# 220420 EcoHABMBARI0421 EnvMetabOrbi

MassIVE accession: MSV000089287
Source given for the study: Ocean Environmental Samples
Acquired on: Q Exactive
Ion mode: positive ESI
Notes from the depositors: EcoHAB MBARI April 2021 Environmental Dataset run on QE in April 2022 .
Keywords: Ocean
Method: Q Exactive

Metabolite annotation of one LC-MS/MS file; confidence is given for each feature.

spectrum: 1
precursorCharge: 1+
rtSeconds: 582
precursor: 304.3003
304.3003;100% C21H38N+ precursor
91.0544;43% C7H7+
212.2375;26% C14H30N+ loss of C7H8
Ion formula C21H38N+; adduct and structure open.

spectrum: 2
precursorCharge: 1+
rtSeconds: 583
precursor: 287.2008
287.2009;100% C19H27O2+ precursor
255.1753;19% C18H23O+ loss of CH4O
196.1414;15%
270.1779;13%
227.1436;12% C16H19O+ loss of C3H8O
269.1539;12%
257.1900;10% C18H25O+ loss of CH2O
241.1587;7% C17H21O+ loss of C2H6O
171.1167;7% C13H15+
157.1017;7% C12H13+
227.1801;6% C17H23+ loss of C2H4O2
149.0964;6% C10H13O+
159.1176;6% C12H15+
165.1274;6% C11H17O+
213.1638;5% C16H21+ loss of C3H6O2
245.1534;5% C16H21O2+ loss of C3H6
227.1064;5%
109.1014;5% C8H13+
Ion formula C19H27O2+; adduct and structure open.

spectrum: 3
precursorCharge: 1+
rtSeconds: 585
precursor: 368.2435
333.2067;100% C20H29O4+ loss of H2O + NH3
315.1958;63% C20H27O3+ loss of 2 H2O + NH3
103.0753;35% C5H11O2+
171.1170;27% C13H15+
277.1798;26% C17H25O3+ loss of C3H9NO2
219.1382;21% C14H19O2+
291.1949;20% C18H27O3+ loss of C2H7NO2
305.2113;18% C19H29O3+ loss of CH5NO2
95.0857;18% C7H11+
259.1334;18%
351.2169;18% C20H31O5+ loss of NH3
189.1277;17% C13H17O+
185.1322;16% C14H17+
119.0856;16% C9H11+
297.1855;14% C20H25O2+ loss of H9NO3
159.1169;14% C12H15+
133.1010;14% C10H13+
205.1221;14% C13H17O2+
Ion C20H34NO5+, likely [M+NH4]+ of C20H30O5; structure open.
